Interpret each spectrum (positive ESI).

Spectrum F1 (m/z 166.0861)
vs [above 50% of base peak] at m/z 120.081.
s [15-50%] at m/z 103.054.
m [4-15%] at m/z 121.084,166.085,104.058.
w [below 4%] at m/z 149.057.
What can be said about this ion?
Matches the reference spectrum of Phenylalanine. Formula C9H11NO2, ion [M+H]+, structure NC(Cc1ccccc1)C(=O)O. (Carboxylic acids and derivatives). RT 34 s.
Fragment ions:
  m/z 166.085 C9H12NO2+ (precursor)
  m/z 120.081 C8H10N+ loss of CH2O2
  m/z 103.054 C8H7+ loss of CH5NO2

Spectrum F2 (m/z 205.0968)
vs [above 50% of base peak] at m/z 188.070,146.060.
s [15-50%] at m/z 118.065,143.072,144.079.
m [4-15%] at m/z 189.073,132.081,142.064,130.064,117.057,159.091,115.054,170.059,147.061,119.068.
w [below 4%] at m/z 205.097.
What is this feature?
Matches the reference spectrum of Tryptophan. Formula C11H12N2O2, ion [M+H]+, structure NC(Cc1c[nH]c2ccccc12)C(=O)O. (Organoheterocyclic compounds > Indoles and derivatives). RT 60 s.
Fragment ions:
  m/z 205.097 C11H13N2O2+ (precursor)
  m/z 188.070 C11H10NO2+ loss of NH3
  m/z 170.059 C11H8NO+ loss of H2O + NH3
  m/z 159.091 C10H11N2+ tryptophan immonium
  m/z 146.060 C9H8NO+ loss of C2H5NO
  m/z 143.072 C10H9N+•
  m/z 132.081 C9H10N+ loss of C2H3NO2
  m/z 130.064 C9H8N+ indolylmethyl (quinolinium)
  m/z 118.065 C8H8N+ loss of C3H5NO2
  m/z 115.054 C9H7+ loss of C2H6N2O2

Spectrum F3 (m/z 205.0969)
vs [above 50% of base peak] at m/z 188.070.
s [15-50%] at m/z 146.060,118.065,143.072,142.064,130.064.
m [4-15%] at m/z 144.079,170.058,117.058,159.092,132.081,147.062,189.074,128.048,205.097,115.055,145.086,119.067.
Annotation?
[M+H]+ of Tryptophan (C11H12N2O2); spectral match. NC(Cc1c[nH]c2ccccc12)C(=O)O. Class: Organoheterocyclic compounds > Indoles and derivatives. RT 91 s.
Fragment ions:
  m/z 205.097 C11H13N2O2+ (precursor)
  m/z 188.070 C11H10NO2+ loss of NH3
  m/z 159.092 C10H11N2+ tryptophan immonium
  m/z 146.060 C9H8NO+ loss of C2H5NO
  m/z 143.072 C10H9N+•
  m/z 142.064 C10H8N+ loss of CH5NO2
  m/z 132.081 C9H10N+ loss of C2H3NO2
  m/z 118.065 C8H8N+ loss of C3H5NO2
  m/z 115.055 C9H7+ loss of C2H6N2O2

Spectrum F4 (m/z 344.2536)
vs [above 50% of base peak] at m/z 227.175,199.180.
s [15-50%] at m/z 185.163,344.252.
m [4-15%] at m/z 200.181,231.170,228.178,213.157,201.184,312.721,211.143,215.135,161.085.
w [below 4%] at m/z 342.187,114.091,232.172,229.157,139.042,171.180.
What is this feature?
C17H34N3O4+; most likely C17H33N3O4 as [M+H]+. No structure assigned. Confidence 0.95. RT 213 s.
Fragment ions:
  m/z 344.252 C17H34N3O4+ (precursor)
  m/z 231.170 C11H23N2O3+
  m/z 227.175 C12H23N2O2+
  m/z 211.143 C11H19N2O2+
  m/z 199.180 C11H23N2O+
Ranked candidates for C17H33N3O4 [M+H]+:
  5% Leu-Leu-Val, CC(C)CC(N)C(=O)NC(CC(C)C)C(=O)NC(C(=O)O)C(C)C
  5% Ile-Ile-Val, CCC(C)C(N)C(=O)NC(C(=O)NC(C(=O)O)C(C)C)C(C)CC
  4% Ile-Leu-Val, CCC(C)C(N)C(=O)NC(CC(C)C)C(=O)NC(C(=O)O)C(C)C
  3% Leu-Ile-Val, CCC(C)C(NC(=O)C(N)CC(C)C)C(=O)NC(C(=O)O)C(C)C
  83% not listed

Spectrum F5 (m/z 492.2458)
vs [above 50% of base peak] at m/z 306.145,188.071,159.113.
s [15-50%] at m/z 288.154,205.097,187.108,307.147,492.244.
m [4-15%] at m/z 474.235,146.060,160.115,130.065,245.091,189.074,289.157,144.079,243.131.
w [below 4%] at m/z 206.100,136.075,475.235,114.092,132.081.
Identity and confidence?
C23H34N5O7+; most likely C23H33N5O7 as [M+H]+. No structure assigned. Confidence 1.00. RT 214 s.
Fragment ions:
  m/z 492.244 C23H34N5O7+ (precursor)
  m/z 474.235 C23H32N5O6+ loss of H2O
  m/z 306.145 C15H20N3O4+
  m/z 288.154 C12H22N3O5+
  m/z 245.091 C13H13N2O3+
  m/z 205.097 C11H13N2O2+
  m/z 188.071 C11H10NO2+
  m/z 187.108 C8H15N2O3+
  m/z 159.113 C7H15N2O2+
  m/z 146.060 C9H8NO+
  m/z 130.065 C9H8N+
Ranked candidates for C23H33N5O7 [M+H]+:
  18% CC(C)C(NC(=O)C(N)CO)C(=O)NC(C(=O)NC(Cc1c[nH]c2ccccc12)C(=O)O)C(C)O (in silico)
  82% not listed

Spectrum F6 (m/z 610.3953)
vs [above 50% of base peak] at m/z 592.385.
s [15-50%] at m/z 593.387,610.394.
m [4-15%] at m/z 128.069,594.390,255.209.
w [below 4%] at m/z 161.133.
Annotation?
C33H56NO9+; most likely C33H55NO9 as [M+H]+. No structure assigned. Likely class: Steroids and steroid derivatives. Confidence 0.93. RT 217 s.
Fragment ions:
  m/z 610.394 C33H56NO9+ (precursor)
  m/z 592.385 C33H54NO8+ loss of H2O
  m/z 255.209 C19H27+
  m/z 128.069 C6H10NO2+
Ranked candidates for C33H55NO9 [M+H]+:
  18% CC1C2C(CC3C4CCC5CC(OC6OC(CO)C(O)C(O)C6O)CCC5(C)C4CCC32C)OC12NCC(CO)CC2O (in silico)
  82% not listed

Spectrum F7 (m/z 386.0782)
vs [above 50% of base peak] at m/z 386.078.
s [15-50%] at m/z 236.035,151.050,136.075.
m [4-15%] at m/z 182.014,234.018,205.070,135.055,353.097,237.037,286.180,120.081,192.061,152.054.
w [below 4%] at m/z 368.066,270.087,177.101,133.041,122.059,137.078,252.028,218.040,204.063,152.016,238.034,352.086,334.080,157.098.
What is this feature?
C16H15F3N3O3S+; most likely C16H14F3N3O3S as [M+H]+. No structure assigned. Likely class: Benzimidazoles. Confidence 0.96. RT 221 s.
Fragment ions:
  m/z 386.078 C16H15F3N3O3S+ (precursor)
  m/z 368.066 C16H13F3N3O2S+ loss of H2O
  m/z 353.097 C16H14F3N3O3+•
  m/z 236.035 C9H9F3NOS+
  m/z 204.063 C9H9F3NO+
  m/z 192.061 C11H8F2N+
  m/z 177.101 C10H13N2O+
  m/z 151.050 C7H7N2O2+
  m/z 136.075 C8H10NO+
  m/z 133.041 C4H6FN2O2+
  m/z 122.059 C7H8NO+
Ranked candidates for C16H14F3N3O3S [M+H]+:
  15% Cc1c(OCC(F)(F)F)ccnc1CS(=O)c1nc2ccc(O)cc2[nH]1
  8% Cc1c(OCC(F)(F)F)ccnc1CSc1nc2c(O)cc(O)cc2[nH]1 (in silico)
  77% not listed

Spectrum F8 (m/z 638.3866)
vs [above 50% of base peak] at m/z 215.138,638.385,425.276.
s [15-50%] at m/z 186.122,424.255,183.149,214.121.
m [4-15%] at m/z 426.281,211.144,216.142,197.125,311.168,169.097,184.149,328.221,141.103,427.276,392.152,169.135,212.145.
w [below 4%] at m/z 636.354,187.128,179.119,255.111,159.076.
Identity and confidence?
C30H52N7O8+; most likely C30H51N7O8 as [M+H]+. No structure assigned. Likely class: Polypeptides. Confidence 0.91. RT 229 s.
Fragment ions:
  m/z 638.385 C30H52N7O8+ (precursor)
  m/z 427.276 C17H39N4O8+
  m/z 425.276 C21H37N4O5+
  m/z 424.255 C20H34N5O5+
  m/z 392.152 C12H22N7O8+
  m/z 215.138 C10H19N2O3+
  m/z 211.144 C11H19N2O2+
  m/z 183.149 C10H19N2O+
  m/z 169.097 C8H13N2O2+
  m/z 141.103 C7H13N2O+

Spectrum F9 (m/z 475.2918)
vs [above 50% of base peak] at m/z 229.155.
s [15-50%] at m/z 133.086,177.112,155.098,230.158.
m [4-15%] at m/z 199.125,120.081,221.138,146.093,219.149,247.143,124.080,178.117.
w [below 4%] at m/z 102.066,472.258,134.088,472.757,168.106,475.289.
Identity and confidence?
C25H39N4O5+; most likely C25H38N4O5 as [M+H]+. No structure assigned. Confidence 0.96. RT 241 s.
Fragment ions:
  m/z 475.289 C25H39N4O5+ (precursor)
  m/z 247.143 C14H19N2O2+
  m/z 229.155 C11H21N2O3+
  m/z 219.149 C13H19N2O+
  m/z 120.081 C8H10N+
Ranked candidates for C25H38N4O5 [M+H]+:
  8% CCC(C)C(NC(=O)C1CCCN1C(=O)C(Cc1ccccc1)NC(=O)C(N)C(C)C)C(=O)O (in silico)
  4% CC(C)CC(NC(=O)C1CCCN1C(=O)C(Cc1ccccc1)NC(=O)C(N)C(C)C)C(=O)O (in silico)
  88% not listed

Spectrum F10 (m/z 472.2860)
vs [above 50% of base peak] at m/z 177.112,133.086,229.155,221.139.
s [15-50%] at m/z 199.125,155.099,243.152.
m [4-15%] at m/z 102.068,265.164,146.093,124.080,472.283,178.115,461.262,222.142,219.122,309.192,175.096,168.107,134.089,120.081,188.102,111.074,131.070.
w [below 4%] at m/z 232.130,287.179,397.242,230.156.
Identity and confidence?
Unknown. RT 241 s.

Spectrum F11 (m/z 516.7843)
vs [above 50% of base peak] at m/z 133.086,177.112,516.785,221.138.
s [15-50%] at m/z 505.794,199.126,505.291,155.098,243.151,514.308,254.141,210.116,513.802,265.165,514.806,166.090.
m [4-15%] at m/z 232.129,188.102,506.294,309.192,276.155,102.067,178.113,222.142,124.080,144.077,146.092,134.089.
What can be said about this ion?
Not annotated. RT 244 s.

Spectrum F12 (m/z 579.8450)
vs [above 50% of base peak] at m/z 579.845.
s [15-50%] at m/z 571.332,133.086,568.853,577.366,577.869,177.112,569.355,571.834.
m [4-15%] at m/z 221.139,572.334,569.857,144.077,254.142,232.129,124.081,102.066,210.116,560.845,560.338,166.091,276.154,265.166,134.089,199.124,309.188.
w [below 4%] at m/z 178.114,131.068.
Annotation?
Unknown. RT 248 s.

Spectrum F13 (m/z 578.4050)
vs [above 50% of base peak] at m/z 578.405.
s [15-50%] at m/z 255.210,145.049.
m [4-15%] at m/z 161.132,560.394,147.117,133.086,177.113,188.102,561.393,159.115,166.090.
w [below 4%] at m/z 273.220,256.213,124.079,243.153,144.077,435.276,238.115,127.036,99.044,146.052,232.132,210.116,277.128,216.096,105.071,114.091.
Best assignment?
Ion formula C33H56NO7+; adduct and structure open. Likely class: Steroids and steroid derivatives. Confidence 0.92. RT 255 s.
Fragment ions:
  m/z 578.405 C33H56NO7+ (precursor)
  m/z 560.394 C33H54NO6+ loss of H2O
  m/z 435.276 C25H39O6+
  m/z 277.128 C12H21O7+
  m/z 273.220 C19H29O+
  m/z 255.210 C19H27+
  m/z 232.132 C14H18NO2+
  m/z 161.132 C12H17+
  m/z 147.117 C11H15+
  m/z 145.049 C6H9O4+
  m/z 114.091 C6H12NO+
  m/z 99.044 C5H7O2+
Ranked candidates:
  34% CC1CCC2(NC1)OC1CC3C4CCC5CC(OC6OC(CO)C(O)C(O)C6O)CCC5(C)C4CCC3(C)C1C2C as [M+H]+
  21% Capsicastrine, CC1CCC(C(C)C2C(O)CC3C4CC=C5CC(OC6OC(CO)C(O)C(O)C6O)CCC5(C)C4CCC32C)NC1 as [M+H]+
  10% Jurubin, CC(CCC1(O)OC2CC3C4CCC5CC(N)CCC5(C)C4CCC3(C)C2C1C)COC1OC(CO)C(O)C(O)C1O as [M+H-H2O]+
  35% not listed

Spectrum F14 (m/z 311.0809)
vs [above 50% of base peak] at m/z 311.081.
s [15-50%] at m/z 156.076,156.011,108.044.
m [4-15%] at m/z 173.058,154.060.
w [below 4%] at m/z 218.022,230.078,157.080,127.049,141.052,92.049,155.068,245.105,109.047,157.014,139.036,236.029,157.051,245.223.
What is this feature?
Sulfadimethoxine, COc1cc(NS(=O)(=O)c2ccc(N)cc2)nc(OC)n1 or a close isomer (C12H14N4O4S, [M+H]+). Likely class: Benzene and substituted derivatives. Confidence 0.98. RT 256 s.
Fragment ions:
  m/z 311.081 C12H15N4O4S+ (precursor)
  m/z 218.022 C6H8N3O4S+ loss of C6H7N
  m/z 173.058 C9H7N3O+•
  m/z 156.076 C6H10N3O2+
  m/z 156.011 C6H6NO2S+
  m/z 154.060 C6H8N3O2+
  m/z 108.044 C6H6NO+
  m/z 92.049 C6H6N+
Ranked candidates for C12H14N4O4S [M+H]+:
  39% Sulfadimethoxine, COc1cc(NS(=O)(=O)c2ccc(N)cc2)nc(OC)n1
  9% sulphamoprine, COc1cc(OC)nc(NS(=O)(=O)c2ccc(N)cc2)n1
  5% Sulfadoxine, COc1ncnc(NS(=O)(=O)c2ccc(N)cc2)c1OC
  47% not listed

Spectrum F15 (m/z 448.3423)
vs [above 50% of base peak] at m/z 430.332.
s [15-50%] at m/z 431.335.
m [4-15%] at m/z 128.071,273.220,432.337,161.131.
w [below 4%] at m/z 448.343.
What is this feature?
Ion formula C27H46NO4+; adduct and structure open. Likely class: Steroids and steroid derivatives. Confidence 1.00. RT 263 s.
Fragment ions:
  m/z 448.343 C27H46NO4+ (precursor)
  m/z 430.332 C27H44NO3+ loss of H2O
  m/z 273.220 C19H29O+
  m/z 161.131 C12H17+
  m/z 128.071 C6H10NO2+

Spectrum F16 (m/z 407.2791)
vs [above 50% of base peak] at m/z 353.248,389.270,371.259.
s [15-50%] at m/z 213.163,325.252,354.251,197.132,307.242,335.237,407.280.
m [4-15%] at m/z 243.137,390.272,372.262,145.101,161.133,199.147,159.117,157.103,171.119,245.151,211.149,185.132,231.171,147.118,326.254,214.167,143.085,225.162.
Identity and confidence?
Tentative: 3-alpha-7-beta-12-keto (C24H38O5, [M+H]+), CC(CCC(=O)O)C1CCC2C3C(O)CC4CC(O)CCC4(C)C3CC(=O)C12C, or a close isomer. Belongs to Steroids and steroid derivatives. RT 273 s.
Fragment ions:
  m/z 407.280 C24H39O5+ (precursor)
  m/z 389.270 C24H37O4+ loss of H2O
  m/z 371.259 C24H35O3+ loss of 2 H2O
  m/z 353.248 C24H33O2+ loss of 3 H2O
  m/z 335.237 C24H31O+ loss of H8O4
  m/z 325.252 C23H33O+ loss of CH6O4
  m/z 307.242 C23H31+
  m/z 213.163 C16H21+
  m/z 199.147 C15H19+
  m/z 197.132 C15H17+
  m/z 185.132 C14H17+
  m/z 161.133 C12H17+
  m/z 159.117 C12H15+
  m/z 145.101 C11H13+
  m/z 143.085 C11H11+

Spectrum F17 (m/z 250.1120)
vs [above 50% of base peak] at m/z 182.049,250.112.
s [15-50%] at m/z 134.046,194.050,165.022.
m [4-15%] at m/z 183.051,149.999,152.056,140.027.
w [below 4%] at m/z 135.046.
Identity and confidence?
C11H16N5S+; most likely C11H15N5S as [M+H]+. No structure assigned. Likely class: Imidazopyrimidines. Confidence 0.97. RT 279 s.
Fragment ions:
  m/z 250.112 C11H16N5S+ (precursor)
  m/z 194.050 C7H8N5S+ loss of C4H8
  m/z 182.049 C6H8N5S+ loss of C5H8
  m/z 165.022 C6H5N4S+ loss of C5H11N
  m/z 140.027 C5H6N3S+
  m/z 134.046 C5H4N5+
Ranked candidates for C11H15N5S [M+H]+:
  34% N-(3-methylbut-2-enyl)-2-methylsulfanyl-7H-purin-6-amine, CSc1nc(NCC=C(C)C)c2[nH]cnc2n1
  66% not listed

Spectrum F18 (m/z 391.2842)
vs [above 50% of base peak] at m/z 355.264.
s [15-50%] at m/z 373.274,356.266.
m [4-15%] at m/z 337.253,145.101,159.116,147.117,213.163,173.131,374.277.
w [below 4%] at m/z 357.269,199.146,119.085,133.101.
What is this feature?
Ion formula C24H39O4+; adduct and structure open. Likely class: Steroids and steroid derivatives. Confidence 1.00. RT 280 s.
Fragment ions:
  m/z 373.274 C24H37O3+ loss of H2O
  m/z 355.264 C24H35O2+ loss of 2 H2O
  m/z 337.253 C24H33O+ loss of 3 H2O
  m/z 213.163 C16H21+
  m/z 173.131 C13H17+
  m/z 159.116 C12H15+
  m/z 147.117 C11H15+
  m/z 145.101 C11H13+

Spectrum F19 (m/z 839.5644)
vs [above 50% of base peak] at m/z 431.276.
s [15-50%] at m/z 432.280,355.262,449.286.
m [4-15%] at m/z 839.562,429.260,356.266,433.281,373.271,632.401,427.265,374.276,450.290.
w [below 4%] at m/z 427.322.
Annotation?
Ion formula C48H80NaO10+; adduct and structure open. Likely class: Steroids and steroid derivatives. Confidence 1.00. RT 281 s.
Fragment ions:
  m/z 839.562 C48H80NaO10+ (precursor)
  m/z 449.286 C24H42NaO6+

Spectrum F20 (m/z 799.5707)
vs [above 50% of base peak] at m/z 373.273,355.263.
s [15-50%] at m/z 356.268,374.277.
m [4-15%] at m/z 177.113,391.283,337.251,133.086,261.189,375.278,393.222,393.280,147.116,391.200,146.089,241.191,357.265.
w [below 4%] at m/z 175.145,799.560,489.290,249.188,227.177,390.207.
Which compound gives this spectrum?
Ion formula C48H79O9+; adduct and structure open. Another ion of the same compound would help confirm this. Confidence 0.95. RT 281 s.
Fragment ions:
  m/z 393.280 C27H37O2+
  m/z 393.222 C29H29O+
  m/z 391.283 C24H39O4+
  m/z 373.273 C24H37O3+
  m/z 355.263 C24H35O2+
  m/z 337.251 C24H33O+
  m/z 147.116 C11H15+

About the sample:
Species: Homo sapiens
Mass spectrometer: maXis
Study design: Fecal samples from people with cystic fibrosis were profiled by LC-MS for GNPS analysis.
Sample: clinical group: cystic fibrosis; material: feces
Data set: CF Fecal study
Tags: cystic fibrosis, fecal
